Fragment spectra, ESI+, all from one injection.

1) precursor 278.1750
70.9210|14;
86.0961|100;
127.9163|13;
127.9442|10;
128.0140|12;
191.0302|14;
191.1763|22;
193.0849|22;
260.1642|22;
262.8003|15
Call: The ion is C16H24NO3+. RT = 420 s.
Assigned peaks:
  86.0961: C5H12N+ (loss of C11H12O3)
  193.0849: C11H13O3+ (loss of C5H11N)
  260.1642: C16H22NO2+ (loss of H2O)

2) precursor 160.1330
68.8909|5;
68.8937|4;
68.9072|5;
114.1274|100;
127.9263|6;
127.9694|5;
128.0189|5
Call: The ion is C8H18NO2+. Class: Carboxylic acids and derivatives. RT = 463 s.
Assigned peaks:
  114.1274: C7H16N+ (loss of CH2O2)

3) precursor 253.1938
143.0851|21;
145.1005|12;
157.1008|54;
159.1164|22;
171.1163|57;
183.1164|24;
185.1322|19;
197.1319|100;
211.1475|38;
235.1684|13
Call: The ion is C19H25+. RT = 447 s.
Assigned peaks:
  143.0851: C11H11+ (loss of C8H14)
  145.1005: C11H13+ (loss of C8H12)
  157.1008: C12H13+ (loss of C7H12)
  159.1164: C12H15+ (loss of C7H10)
  171.1163: C13H15+ (loss of C6H10)
  183.1164: C14H15+ (loss of C5H10)
  185.1322: C14H17+ (loss of C5H8)
  197.1319: C15H17+ (loss of C4H8)
  211.1475: C16H19+ (loss of C3H6)

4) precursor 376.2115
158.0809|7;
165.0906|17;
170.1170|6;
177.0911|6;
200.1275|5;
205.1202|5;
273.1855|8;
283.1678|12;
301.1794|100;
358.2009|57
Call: Ion C21H30NO5+, likely [M+H]+ of C21H29NO5; structure open. RT = 509 s.
Assigned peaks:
  158.0809: C7H12NO3+
  165.0906: C10H13O2+
  170.1170: C9H16NO2+
  177.0911: C11H13O2+ (loss of C10H17NO3)
  200.1275: C10H18NO3+ (loss of C11H12O2)
  283.1678: C19H23O2+ (loss of C2H7NO3)
  301.1794: C19H25O3+ (loss of C2H5NO2)
  358.2009: C21H28NO4+ (loss of H2O)

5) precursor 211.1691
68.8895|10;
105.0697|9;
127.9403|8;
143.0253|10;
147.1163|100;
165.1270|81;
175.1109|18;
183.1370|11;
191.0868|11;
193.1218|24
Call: The ion is C13H23O2+. RT = 394 s.
Assigned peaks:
  105.0697: C8H9+ (loss of C5H14O2)
  147.1163: C11H15+ (loss of C2H8O2)
  165.1270: C11H17O+ (loss of C2H6O)
  183.1370: C11H19O2+ (loss of C2H4)

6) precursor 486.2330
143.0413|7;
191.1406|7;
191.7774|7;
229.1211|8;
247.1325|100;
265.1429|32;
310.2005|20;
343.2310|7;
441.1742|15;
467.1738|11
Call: The ion is C23H36NO10+. RT = 362 s.
Assigned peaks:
  229.1211: C15H17O2+
  247.1325: C15H19O3+
  265.1429: C15H21O4+
  310.2005: C17H28NO4+ (loss of C6H8O6)
  441.1742: C21H29O10+ (loss of C2H7N)

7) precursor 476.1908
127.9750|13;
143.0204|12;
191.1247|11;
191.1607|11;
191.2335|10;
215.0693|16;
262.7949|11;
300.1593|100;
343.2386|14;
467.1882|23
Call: The ion is C24H30NO9+. RT = 457 s.
Assigned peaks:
  215.0693: C13H11O3+
  300.1593: C18H22NO3+ (loss of C6H8O6)

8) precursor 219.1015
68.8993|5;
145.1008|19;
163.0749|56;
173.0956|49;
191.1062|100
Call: The ion is C13H15O3+. Class: Phenylpropanoic acids. RT = 454 s.
Candidates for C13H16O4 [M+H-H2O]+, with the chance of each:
  Ibuprofen carboxy acid, CC(Cc1ccc(C(C)C(=O)O)cc1)C(=O)O (0.30)
  not listed (0.70)
Assigned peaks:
  145.1008: C11H13+ (loss of C2H2O3)
  163.0749: C10H11O2+ (loss of C3H4O)
  173.0956: C12H13O+ (loss of CH2O2)
  191.1062: C12H15O2+ (loss of CO)

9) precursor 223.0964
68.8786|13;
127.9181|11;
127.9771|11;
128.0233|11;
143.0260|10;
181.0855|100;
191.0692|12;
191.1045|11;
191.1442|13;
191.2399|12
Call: The ion is C12H15O4+. RT = 523 s.
Assigned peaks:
  181.0855: C10H13O3+ (loss of C2H2O)
  191.0692: C11H11O3+ (loss of CH4O)

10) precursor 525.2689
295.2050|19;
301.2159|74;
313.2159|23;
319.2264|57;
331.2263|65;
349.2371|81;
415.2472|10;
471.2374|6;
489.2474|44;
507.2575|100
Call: The ion is C27H41O10+. Class: Steroids and steroid derivatives. RT = 432 s.
Assigned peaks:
  295.2050: C21H27O+
  301.2159: C20H29O2+
  313.2159: C21H29O2+
  319.2264: C20H31O3+
  331.2263: C21H31O3+ (loss of C6H10O7)
  349.2371: C21H33O4+ (loss of C6H8O6)
  415.2472: C25H35O5+ (loss of C2H6O5)
  471.2374: C27H35O7+ (loss of 3 H2O)
  489.2474: C27H37O8+ (loss of 2 H2O)
  507.2575: C27H39O9+ (loss of H2O)

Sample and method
Species: Homo sapiens
Acquired on: LTQ Orbitrap
Method: positive ionization, DDA, LTQ Orbitrap
Time: 240 min
Material: urine
Treatment: blueberry (Vaccinium corymbosum) supplement
Study: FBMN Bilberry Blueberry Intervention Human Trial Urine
